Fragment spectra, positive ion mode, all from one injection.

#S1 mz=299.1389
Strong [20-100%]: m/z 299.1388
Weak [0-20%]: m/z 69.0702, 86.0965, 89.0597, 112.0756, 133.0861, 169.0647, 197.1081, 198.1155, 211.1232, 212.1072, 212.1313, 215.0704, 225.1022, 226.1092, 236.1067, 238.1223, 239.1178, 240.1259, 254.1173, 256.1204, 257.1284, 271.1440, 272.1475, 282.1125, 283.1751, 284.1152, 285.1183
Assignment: Ion formula C17H19N2O3+; adduct and structure open. Confidence 0.99. It comes off at 3.8 min.
Annotated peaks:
69.0702 = C5H9+
86.0965 = C5H12N+
112.0756 = C6H10NO+
169.0647 = C12H9O+
197.1081 = C13H13N2+
198.1155 = C13H14N2+•
211.1232 = C14H15N2+ (C3H4O3 lost)
212.1072 = C14H14NO+ (C3H5NO2 lost)
212.1313 = C14H16N2+•
215.0704 = C13H11O3+ (C4H8N2 lost)
225.1022 = C14H13N2O+ (C3H6O2 lost)
236.1067 = C16H14NO+ (CH5NO2 lost)
238.1223 = C16H16NO+ (CH3NO2 lost)
239.1178 = C15H15N2O+ (C2H4O2 lost)
240.1259 = C15H16N2O+•
254.1173 = C16H16NO2+ (CH3NO lost)
257.1284 = C15H17N2O2+ (C2H2O lost)
271.1440 = C16H19N2O2+ (CO lost)
282.1125 = C17H16NO3+ (NH3 lost)
284.1152 = C16H16N2O3+•
299.1388 = C17H19N2O3+ (precursor)

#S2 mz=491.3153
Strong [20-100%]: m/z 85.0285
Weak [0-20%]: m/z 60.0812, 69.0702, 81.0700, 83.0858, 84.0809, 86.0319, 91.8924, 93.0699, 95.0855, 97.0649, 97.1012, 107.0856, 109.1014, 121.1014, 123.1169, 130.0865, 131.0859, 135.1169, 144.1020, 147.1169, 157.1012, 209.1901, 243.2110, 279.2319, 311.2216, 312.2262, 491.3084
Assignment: Formula C23H44FN4O4P ([M+H]+), rings plus double bonds: 4. No structure assigned. It comes off at 3.9 min.
Annotated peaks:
60.0812 = C3H10N+
69.0702 = C5H9+
81.0700 = C6H9+
83.0858 = C6H11+
84.0809 = C5H10N+
95.0855 = C7H11+
97.1012 = C7H13+
107.0856 = C8H11+
109.1014 = C8H13+
123.1169 = C9H15+
147.1169 = C11H15+

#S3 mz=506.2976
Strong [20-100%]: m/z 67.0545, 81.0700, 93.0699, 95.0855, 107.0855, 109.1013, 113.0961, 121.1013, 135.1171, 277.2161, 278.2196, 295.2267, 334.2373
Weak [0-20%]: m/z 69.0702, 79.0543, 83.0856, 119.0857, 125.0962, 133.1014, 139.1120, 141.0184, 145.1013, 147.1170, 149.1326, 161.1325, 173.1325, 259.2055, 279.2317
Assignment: Ion C24H44NO10+, likely [M+NH4]+ of C24H40O10; structure open. Confidence 0.94. It comes off at 4.0 min.
Annotated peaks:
67.0545 = C5H7+
69.0702 = C5H9+
79.0543 = C6H7+
81.0700 = C6H9+
83.0856 = C6H11+
93.0699 = C7H9+
95.0855 = C7H11+
107.0855 = C8H11+
109.1013 = C8H13+
113.0961 = C7H13O+
119.0857 = C9H11+
121.1013 = C9H13+
125.0962 = C8H13O+
133.1014 = C10H13+
135.1171 = C10H15+
139.1120 = C9H15O+
141.0184 = C6H5O4+
145.1013 = C11H13+
147.1170 = C11H15+
149.1326 = C11H17+
161.1325 = C12H17+
173.1325 = C13H17+
259.2055 = C18H27O+
277.2161 = C18H29O2+
279.2317 = C18H31O2+
295.2267 = C18H31O3+

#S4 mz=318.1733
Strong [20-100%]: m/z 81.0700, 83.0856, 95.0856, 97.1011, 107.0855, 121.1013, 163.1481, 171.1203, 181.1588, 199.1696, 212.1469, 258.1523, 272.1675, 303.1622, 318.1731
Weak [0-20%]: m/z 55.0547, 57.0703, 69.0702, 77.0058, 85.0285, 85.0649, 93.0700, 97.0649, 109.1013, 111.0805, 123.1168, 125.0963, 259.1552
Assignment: Ion formula C15H28NO4S+; adduct and structure open. Confidence 0.98. It comes off at 4.0 min.
Annotated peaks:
55.0547 = C4H7+
57.0703 = C4H9+
69.0702 = C5H9+
77.0058 = C2H5OS+
81.0700 = C6H9+
83.0856 = C6H11+
85.0285 = C4H5O2+
85.0649 = C5H9O+
93.0700 = C7H9+
95.0856 = C7H11+
97.0649 = C6H9O+
97.1011 = C7H13+
107.0855 = C8H11+
109.1013 = C8H13+
111.0805 = C7H11O+
121.1013 = C9H13+
123.1168 = C9H15+
125.0963 = C8H13O+
163.1481 = C12H19+
171.1203 = C10H19S+
181.1588 = C12H21O+
199.1696 = C12H23O2+
212.1469 = C12H22NS+
258.1523 = C13H24NO2S+ (C2H4O2 lost)
272.1675 = C14H26NO2S+ (CH2O2 lost)
318.1731 = C15H28NO4S+ (precursor)

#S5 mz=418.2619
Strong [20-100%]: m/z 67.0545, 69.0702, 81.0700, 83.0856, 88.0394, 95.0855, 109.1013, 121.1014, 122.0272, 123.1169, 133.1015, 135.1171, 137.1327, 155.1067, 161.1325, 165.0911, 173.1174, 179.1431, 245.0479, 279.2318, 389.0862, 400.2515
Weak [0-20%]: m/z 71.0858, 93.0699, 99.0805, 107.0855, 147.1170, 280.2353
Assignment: Ion C21H40NO5S+, likely [M+H]+ of C21H39NO5S; structure open. Confidence 0.86. It comes off at 4.0 min.
Structure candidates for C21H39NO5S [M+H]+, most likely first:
CCCCCC(O)C(CC=CCCCCCCCC(=O)O)SCC(N)C(=O)O (in silico): 0.12
other: 0.88
Annotated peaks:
67.0545 = C5H7+
69.0702 = C5H9+
71.0858 = C5H11+
81.0700 = C6H9+
83.0856 = C6H11+
88.0394 = C3H6NO2+
93.0699 = C7H9+
95.0855 = C7H11+
99.0805 = C6H11O+
107.0855 = C8H11+
109.1013 = C8H13+
121.1014 = C9H13+
122.0272 = C3H8NO2S+
123.1169 = C9H15+
133.1015 = C10H13+
135.1171 = C10H15+
137.1327 = C10H17+
147.1170 = C11H15+
155.1067 = C9H15O2+
161.1325 = C12H17+
165.0911 = C10H13O2+
173.1174 = C9H17O3+
179.1431 = C12H19O+
279.2318 = C18H31O2+
400.2515 = C21H38NO4S+ (H2O lost)

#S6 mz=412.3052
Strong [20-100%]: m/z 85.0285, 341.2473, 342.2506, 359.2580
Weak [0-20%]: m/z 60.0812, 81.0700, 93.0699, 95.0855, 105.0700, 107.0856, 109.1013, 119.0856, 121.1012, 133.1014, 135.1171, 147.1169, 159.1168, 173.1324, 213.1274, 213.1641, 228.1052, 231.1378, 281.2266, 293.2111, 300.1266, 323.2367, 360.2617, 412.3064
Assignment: Ion formula C23H42NO5+; adduct and structure open. Likely class: Steroids and steroid derivatives. Confidence 1.00. It comes off at 4.0 min.
Annotated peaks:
81.0700 = C6H9+
85.0285 = C4H5O2+
93.0699 = C7H9+
95.0855 = C7H11+
105.0700 = C8H9+
107.0856 = C8H11+
109.1013 = C8H13+
119.0856 = C9H11+
121.1012 = C9H13+
133.1014 = C10H13+
135.1171 = C10H15+
147.1169 = C11H15+
159.1168 = C12H15+
173.1324 = C13H17+
213.1274 = C15H17O+
213.1641 = C16H21+
281.2266 = C21H29+
293.2111 = C18H29O3+
323.2367 = C23H31O+ (H11NO4 lost)
341.2473 = C23H33O2+ (H9NO3 lost)
359.2580 = C23H35O3+ (2 H2O + NH3 lost)
412.3064 = C23H42NO5+ (precursor)

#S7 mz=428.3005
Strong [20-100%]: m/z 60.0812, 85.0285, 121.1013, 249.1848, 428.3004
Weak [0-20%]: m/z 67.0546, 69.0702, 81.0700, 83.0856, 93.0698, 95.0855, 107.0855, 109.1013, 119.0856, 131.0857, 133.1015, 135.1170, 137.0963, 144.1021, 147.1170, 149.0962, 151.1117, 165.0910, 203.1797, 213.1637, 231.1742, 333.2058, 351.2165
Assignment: Level 3: CAR 16:2;O2 | C23H41NO6 | [M+H]+. It comes off at 4.0 min.
Annotated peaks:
60.0812 = C3H10N+
67.0546 = C5H7+
69.0702 = C5H9+
81.0700 = C6H9+
83.0856 = C6H11+
85.0285 = C4H5O2+
93.0698 = C7H9+
95.0855 = C7H11+
107.0855 = C8H11+
109.1013 = C8H13+
119.0856 = C9H11+
121.1013 = C9H13+
131.0857 = C10H11+
133.1015 = C10H13+
135.1170 = C10H15+
137.0963 = C9H13O+
144.1021 = C7H14NO2+
147.1170 = C11H15+
149.0962 = C10H13O+
151.1117 = C10H15O+
165.0910 = C10H13O2+
203.1797 = C15H23+
213.1637 = C16H21+
231.1742 = C16H23O+
249.1848 = C16H25O2+
333.2058 = C20H29O4+ (C3H13NO2 lost)
351.2165 = C20H31O5+ (C3H11NO lost)
428.3004 = C23H42NO6+ (precursor)

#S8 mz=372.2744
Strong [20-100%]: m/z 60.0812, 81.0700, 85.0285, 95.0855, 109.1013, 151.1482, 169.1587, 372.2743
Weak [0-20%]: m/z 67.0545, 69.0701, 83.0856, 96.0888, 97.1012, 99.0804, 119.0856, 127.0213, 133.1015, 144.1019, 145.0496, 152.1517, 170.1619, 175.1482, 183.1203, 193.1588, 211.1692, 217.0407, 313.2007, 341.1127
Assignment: acylcarnitine; CAR 13:1;O; C20H37NO5; [M+H]+. It comes off at 4.1 min.
Annotated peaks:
60.0812 = C3H10N+
67.0545 = C5H7+
69.0701 = C5H9+
81.0700 = C6H9+
83.0856 = C6H11+
85.0285 = C4H5O2+
95.0855 = C7H11+
109.1013 = C8H13+
119.0856 = C9H11+
133.1015 = C10H13+
144.1019 = C7H14NO2+
145.0496 = C6H9O4+
151.1482 = C11H19+
169.1587 = C11H21O+
175.1482 = C13H19+
193.1588 = C13H21O+
211.1692 = C13H23O2+
313.2007 = C17H29O5+ (C3H9N lost)
372.2743 = C20H38NO5+ (precursor)

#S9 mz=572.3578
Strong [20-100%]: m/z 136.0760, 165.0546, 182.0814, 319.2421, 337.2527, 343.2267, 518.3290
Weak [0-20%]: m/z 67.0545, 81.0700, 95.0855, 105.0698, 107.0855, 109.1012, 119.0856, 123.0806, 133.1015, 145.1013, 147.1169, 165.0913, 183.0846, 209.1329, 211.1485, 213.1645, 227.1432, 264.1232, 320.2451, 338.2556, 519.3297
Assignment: Level 3: C33H49NO7 | [M+H]+ | Tyr-CA or isomer | CC(CCC(=O)NC(Cc1ccc(O)cc1)C(=O)O)C1CCC2C3C(O)CC4CC(O)CCC4(C)C3CC(O)C12C The isomer Tyr-aMCA (CC(CCC(=O)NC(Cc1ccc(O)cc1)C(=O)O)C1CCC2C3C(O)C(O)C4CC(O)CCC4(C)C3CCC12C) fits about as well. It comes off at 4.1 min.
Annotated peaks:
81.0700 = C6H9+
95.0855 = C7H11+
105.0698 = C8H9+
107.0855 = C8H11+
119.0856 = C9H11+
133.1015 = C10H13+
136.0760 = C8H10NO+
145.1013 = C11H13+
147.1169 = C11H15+
165.0546 = C9H9O3+
182.0814 = C9H12NO3+
209.1329 = C16H17+
211.1485 = C16H19+
213.1645 = C16H21+
227.1432 = C16H19O+
264.1232 = C14H18NO4+
319.2421 = C24H31+
337.2527 = C24H33O+

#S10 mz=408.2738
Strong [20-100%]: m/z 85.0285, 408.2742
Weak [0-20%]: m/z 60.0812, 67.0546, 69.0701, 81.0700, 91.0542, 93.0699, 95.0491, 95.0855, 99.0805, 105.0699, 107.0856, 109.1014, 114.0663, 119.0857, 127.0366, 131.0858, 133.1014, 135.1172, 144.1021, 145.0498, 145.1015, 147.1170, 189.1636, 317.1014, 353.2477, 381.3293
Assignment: acylcarnitine; CAR 16:4;O; C23H37NO5; [M+H]+. It comes off at 4.2 min.
Annotated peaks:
60.0812 = C3H10N+
67.0546 = C5H7+
81.0700 = C6H9+
85.0285 = C4H5O2+
91.0542 = C7H7+
93.0699 = C7H9+
95.0855 = C7H11+
105.0699 = C8H9+
107.0856 = C8H11+
109.1014 = C8H13+
119.0857 = C9H11+
131.0858 = C10H11+
133.1014 = C10H13+
144.1021 = C7H14NO2+
145.0498 = C6H9O4+
145.1015 = C11H13+
189.1636 = C14H21+
408.2742 = C23H38NO5+ (precursor)

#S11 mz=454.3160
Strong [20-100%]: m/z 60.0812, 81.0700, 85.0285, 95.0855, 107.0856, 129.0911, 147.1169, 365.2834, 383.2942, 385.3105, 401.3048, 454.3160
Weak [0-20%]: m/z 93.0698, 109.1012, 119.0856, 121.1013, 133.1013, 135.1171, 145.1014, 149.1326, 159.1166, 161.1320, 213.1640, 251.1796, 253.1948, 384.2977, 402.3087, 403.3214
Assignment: Fragments are those of a acylcarnitine. Mass fits CAR 18:3;O2, C25H43NO6, as [M+H]+. It comes off at 4.2 min.
Annotated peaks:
60.0812 = C3H10N+
81.0700 = C6H9+
85.0285 = C4H5O2+
93.0698 = C7H9+
95.0855 = C7H11+
107.0856 = C8H11+
109.1012 = C8H13+
119.0856 = C9H11+
121.1013 = C9H13+
129.0911 = C7H13O2+
133.1013 = C10H13+
135.1171 = C10H15+
145.1014 = C11H13+
147.1169 = C11H15+
149.1326 = C11H17+
159.1166 = C12H15+
161.1320 = C12H17+
213.1640 = C16H21+
454.3160 = C25H44NO6+ (precursor)

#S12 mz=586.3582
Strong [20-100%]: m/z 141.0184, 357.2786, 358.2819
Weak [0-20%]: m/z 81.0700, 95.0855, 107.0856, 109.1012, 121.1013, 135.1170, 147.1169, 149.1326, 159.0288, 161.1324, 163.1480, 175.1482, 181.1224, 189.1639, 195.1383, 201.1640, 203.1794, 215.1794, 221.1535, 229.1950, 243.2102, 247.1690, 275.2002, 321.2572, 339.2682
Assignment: Ion C30H52NO10+, likely [M+NH4]+ of C30H48O10; structure open. Likely class: Steroids and steroid derivatives. Confidence 0.99. It comes off at 4.3 min.
Structure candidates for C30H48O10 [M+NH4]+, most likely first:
CC(CCC(=O)O)C1CCC2C3C(O)CC4CC(OC5OC(C(=O)O)C(O)C(O)C5O)CCC4(C)C3CCC12C: 0.14
chenodeoxycholoyl-24-O-(beta-glucuronate), CC(CCC(=O)OC1OC(C(=O)O)C(O)C(O)C1O)C1CCC2C3C(O)CC4CC(O)CCC4(C)C3CCC12C: 0.11
hyodeoxycholate 6-O-(beta-glucuronate), CC(CCC(=O)O)C1CCC2C3CC(OC4OC(C(=O)O)C(O)C(O)C4O)C4CC(O)CCC4(C)C3CCC12C: 0.06
deoxycholic acid 3-glucuronide, CC(CCC(=O)O)C1CCC2C3CCC4CC(OC5OC(C(=O)O)C(O)C(O)C5O)CCC4(C)C3CC(O)C12C: 0.05
other: 0.64
Annotated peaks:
81.0700 = C6H9+
95.0855 = C7H11+
107.0856 = C8H11+
121.1013 = C9H13+
135.1170 = C10H15+
141.0184 = C6H5O4+
147.1169 = C11H15+
149.1326 = C11H17+
161.1324 = C12H17+
175.1482 = C13H19+
189.1639 = C14H21+
195.1383 = C12H19O2+
201.1640 = C15H21+
215.1794 = C16H23+
247.1690 = C16H23O2+
275.2002 = C18H27O2+
357.2786 = C24H37O2+

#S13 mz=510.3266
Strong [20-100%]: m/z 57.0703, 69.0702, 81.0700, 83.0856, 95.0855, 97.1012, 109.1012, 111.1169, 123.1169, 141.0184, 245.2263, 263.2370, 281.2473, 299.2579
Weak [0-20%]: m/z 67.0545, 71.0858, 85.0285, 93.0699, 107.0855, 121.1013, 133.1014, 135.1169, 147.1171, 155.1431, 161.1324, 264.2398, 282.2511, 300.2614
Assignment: Ion C24H48NO10+, likely [M+NH4]+ of C24H44O10; structure open. Confidence 0.93. It comes off at 4.3 min.
Annotated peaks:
57.0703 = C4H9+
67.0545 = C5H7+
69.0702 = C5H9+
71.0858 = C5H11+
81.0700 = C6H9+
83.0856 = C6H11+
85.0285 = C4H5O2+
93.0699 = C7H9+
95.0855 = C7H11+
97.1012 = C7H13+
107.0855 = C8H11+
109.1012 = C8H13+
111.1169 = C8H15+
121.1013 = C9H13+
123.1169 = C9H15+
133.1014 = C10H13+
135.1169 = C10H15+
141.0184 = C6H5O4+
147.1171 = C11H15+
155.1431 = C10H19O+
161.1324 = C12H17+
245.2263 = C18H29+
263.2370 = C18H31O+
281.2473 = C18H33O2+
299.2579 = C18H35O3+

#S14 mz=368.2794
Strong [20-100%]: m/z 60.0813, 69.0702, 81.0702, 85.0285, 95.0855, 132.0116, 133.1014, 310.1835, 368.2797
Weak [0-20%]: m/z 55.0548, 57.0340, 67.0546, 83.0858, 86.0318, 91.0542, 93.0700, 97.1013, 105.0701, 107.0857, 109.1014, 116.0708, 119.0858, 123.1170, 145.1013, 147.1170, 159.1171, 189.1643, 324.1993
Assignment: Ion formula C21H38NO4+; adduct and structure open. Likely class: Fatty Acyls. Confidence 0.99. It comes off at 4.3 min.
Annotated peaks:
55.0548 = C4H7+
57.0340 = C3H5O+
60.0813 = C3H10N+
67.0546 = C5H7+
69.0702 = C5H9+
81.0702 = C6H9+
83.0858 = C6H11+
85.0285 = C4H5O2+
91.0542 = C7H7+
93.0700 = C7H9+
95.0855 = C7H11+
97.1013 = C7H13+
105.0701 = C8H9+
107.0857 = C8H11+
109.1014 = C8H13+
116.0708 = C5H10NO2+
119.0858 = C9H11+
123.1170 = C9H15+
133.1014 = C10H13+
145.1013 = C11H13+
147.1170 = C11H15+
159.1171 = C12H15+
189.1643 = C14H21+
368.2797 = C21H38NO4+ (precursor)

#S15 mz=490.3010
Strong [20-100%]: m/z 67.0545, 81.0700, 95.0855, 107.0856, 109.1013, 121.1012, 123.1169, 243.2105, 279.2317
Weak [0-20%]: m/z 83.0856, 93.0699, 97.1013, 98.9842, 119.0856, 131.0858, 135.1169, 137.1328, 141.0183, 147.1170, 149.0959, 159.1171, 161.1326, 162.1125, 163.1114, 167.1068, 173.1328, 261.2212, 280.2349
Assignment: Ion C24H44NO9+, likely [M+NH4]+ of C24H40O9; structure open. Likely class: Fatty Acyls. Confidence 0.96. It comes off at 4.4 min.
Annotated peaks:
67.0545 = C5H7+
81.0700 = C6H9+
83.0856 = C6H11+
93.0699 = C7H9+
95.0855 = C7H11+
97.1013 = C7H13+
107.0856 = C8H11+
109.1013 = C8H13+
119.0856 = C9H11+
121.1012 = C9H13+
123.1169 = C9H15+
131.0858 = C10H11+
135.1169 = C10H15+
137.1328 = C10H17+
141.0183 = C6H5O4+
147.1170 = C11H15+
149.0959 = C10H13O+
159.1171 = C12H15+
161.1326 = C12H17+
162.1125 = C7H16NO3+
163.1114 = C11H15O+
167.1068 = C10H15O2+
173.1328 = C13H17+
243.2105 = C18H27+
261.2212 = C18H29O+
279.2317 = C18H31O2+

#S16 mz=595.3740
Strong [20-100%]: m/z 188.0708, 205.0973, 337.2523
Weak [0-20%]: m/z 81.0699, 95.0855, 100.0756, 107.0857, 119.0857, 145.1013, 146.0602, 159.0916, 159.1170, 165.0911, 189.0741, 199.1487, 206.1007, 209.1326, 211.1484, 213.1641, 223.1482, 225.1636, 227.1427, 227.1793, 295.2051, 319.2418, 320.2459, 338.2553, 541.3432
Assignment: [M+H]+ of Trp-CA (C35H50N2O6); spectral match. CC(CCC(=O)NC(Cc1c[nH]c2ccccc12)C(=O)O)C1CCC2C3C(O)CC4CC(O)CCC4(C)C3CC(O)C12C. It comes off at 4.5 min.
Annotated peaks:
100.0756 = C5H10NO+
107.0857 = C8H11+
119.0857 = C9H11+
145.1013 = C11H13+
146.0602 = C9H8NO+
159.0916 = C10H11N2+ tryptophan immonium
159.1170 = C12H15+
188.0708 = C11H10NO2+
199.1487 = C15H19+
205.0973 = C11H13N2O2+
209.1326 = C16H17+
211.1484 = C16H19+
213.1641 = C16H21+
223.1482 = C17H19+
225.1636 = C17H21+
227.1427 = C16H19O+
227.1793 = C17H23+
295.2051 = C21H27O+
319.2418 = C24H31+
337.2523 = C24H33O+
541.3432 = C35H45N2O3+ (3 H2O lost)

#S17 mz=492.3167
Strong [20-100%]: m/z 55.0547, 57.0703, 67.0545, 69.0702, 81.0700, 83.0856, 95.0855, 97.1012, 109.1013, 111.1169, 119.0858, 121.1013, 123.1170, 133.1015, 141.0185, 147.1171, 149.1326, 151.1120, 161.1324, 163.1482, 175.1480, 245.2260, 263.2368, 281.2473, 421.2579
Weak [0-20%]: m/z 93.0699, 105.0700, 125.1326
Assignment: Ion C24H46NO9+, likely [M+NH4]+ of C24H42O9; structure open. Likely class: Fatty Acyls. Confidence 0.94. It comes off at 4.5 min.
Structure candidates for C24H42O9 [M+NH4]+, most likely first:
CCCCCCC(CC=CCCCCCCCC(=O)O)OC1OC(C(=O)O)C(O)C(O)C1O (in silico): 0.08
CCCCCCCCC=CC(CCCCCCC(=O)O)OC1OC(C(=O)O)C(O)C(O)C1O (in silico): 0.03
other: 0.89
Annotated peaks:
55.0547 = C4H7+
57.0703 = C4H9+
67.0545 = C5H7+
69.0702 = C5H9+
81.0700 = C6H9+
83.0856 = C6H11+
93.0699 = C7H9+
95.0855 = C7H11+
97.1012 = C7H13+
105.0700 = C8H9+
109.1013 = C8H13+
111.1169 = C8H15+
119.0858 = C9H11+
121.1013 = C9H13+
123.1170 = C9H15+
125.1326 = C9H17+
133.1015 = C10H13+
141.0185 = C6H5O4+
147.1171 = C11H15+
149.1326 = C11H17+
151.1120 = C10H15O+
161.1324 = C12H17+
163.1482 = C12H19+
175.1480 = C13H19+
245.2260 = C18H29+
263.2368 = C18H31O+
281.2473 = C18H33O2+
421.2579 = C24H37O6+ (H9NO3 lost)

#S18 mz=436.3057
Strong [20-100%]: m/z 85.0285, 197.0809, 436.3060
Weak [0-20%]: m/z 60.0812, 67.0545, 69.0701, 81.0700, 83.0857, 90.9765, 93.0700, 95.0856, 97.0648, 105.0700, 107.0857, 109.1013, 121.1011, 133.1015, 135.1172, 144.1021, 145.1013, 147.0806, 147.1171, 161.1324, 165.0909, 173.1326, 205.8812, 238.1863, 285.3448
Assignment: [M+H]+ of CAR 18:4;O, C25H41NO5 (rule-based lipid annotation). Only the carbons, unsaturation and extra oxygens of the chain are known. It comes off at 4.5 min.
Annotated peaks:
60.0812 = C3H10N+
67.0545 = C5H7+
69.0701 = C5H9+
81.0700 = C6H9+
83.0857 = C6H11+
85.0285 = C4H5O2+
93.0700 = C7H9+
95.0856 = C7H11+
97.0648 = C6H9O+
105.0700 = C8H9+
107.0857 = C8H11+
109.1013 = C8H13+
121.1011 = C9H13+
133.1015 = C10H13+
135.1172 = C10H15+
144.1021 = C7H14NO2+
145.1013 = C11H13+
147.0806 = C10H11O+
147.1171 = C11H15+
161.1324 = C12H17+
165.0909 = C10H13O2+
173.1326 = C13H17+
197.0809 = C10H13O4+
436.3060 = C25H42NO5+ (precursor)

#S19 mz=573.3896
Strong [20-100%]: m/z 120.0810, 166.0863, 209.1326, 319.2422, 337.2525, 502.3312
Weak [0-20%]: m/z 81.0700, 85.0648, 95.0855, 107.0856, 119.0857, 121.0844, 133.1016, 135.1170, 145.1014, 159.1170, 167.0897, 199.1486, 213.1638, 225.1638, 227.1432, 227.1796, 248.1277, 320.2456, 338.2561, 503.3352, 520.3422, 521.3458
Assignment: C33H49NO6, seen as [M+NH4]+. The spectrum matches Phe-CA, CC(CCC(=O)NC(Cc1ccccc1)C(=O)O)C1CCC2C3C(O)CC4CC(O)CCC4(C)C3CC(O)C12C (MSI level 2). It comes off at 4.6 min.
Annotated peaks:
81.0700 = C6H9+
95.0855 = C7H11+
107.0856 = C8H11+
119.0857 = C9H11+
120.0810 = C8H10N+ phenylalanine immonium
133.1016 = C10H13+
145.1014 = C11H13+
159.1170 = C12H15+
166.0863 = C9H12NO2+
199.1486 = C15H19+
209.1326 = C16H17+
213.1638 = C16H21+
225.1638 = C17H21+
227.1432 = C16H19O+
227.1796 = C17H23+
248.1277 = C14H18NO3+
319.2422 = C24H31+
337.2525 = C24H33O+
502.3312 = C33H44NO3+ (H9NO3 lost)
520.3422 = C33H46NO4+ (2 H2O + NH3 lost)

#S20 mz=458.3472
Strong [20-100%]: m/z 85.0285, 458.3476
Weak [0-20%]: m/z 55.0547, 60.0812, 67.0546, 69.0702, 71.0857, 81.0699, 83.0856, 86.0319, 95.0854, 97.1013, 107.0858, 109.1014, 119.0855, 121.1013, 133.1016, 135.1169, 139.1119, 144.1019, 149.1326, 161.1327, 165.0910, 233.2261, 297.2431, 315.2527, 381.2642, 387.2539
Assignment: acylcarnitine; CAR 18:1;O2; C25H47NO6; [M+H]+. Only the carbons, unsaturation and extra oxygens of the chain are known. It comes off at 4.6 min.
Annotated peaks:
55.0547 = C4H7+
60.0812 = C3H10N+
67.0546 = C5H7+
69.0702 = C5H9+
71.0857 = C5H11+
81.0699 = C6H9+
83.0856 = C6H11+
85.0285 = C4H5O2+
95.0854 = C7H11+
97.1013 = C7H13+
107.0858 = C8H11+
121.1013 = C9H13+
135.1169 = C10H15+
139.1119 = C9H15O+
144.1019 = C7H14NO2+
165.0910 = C10H13O2+
233.2261 = C17H29+
297.2431 = C18H33O3+
315.2527 = C18H35O4+
381.2642 = C22H37O5+ (C3H11NO lost)
458.3476 = C25H48NO6+ (precursor)

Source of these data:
Species: Homo sapiens
Acquired on: Q Exactive
Preparation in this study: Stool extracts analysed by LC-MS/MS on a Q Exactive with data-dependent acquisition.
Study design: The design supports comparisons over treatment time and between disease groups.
Clinical group: Crohn's disease
Time: week 6
Material: feces
Data set: Untargeted Metabolomics Samples UCSD
Accession: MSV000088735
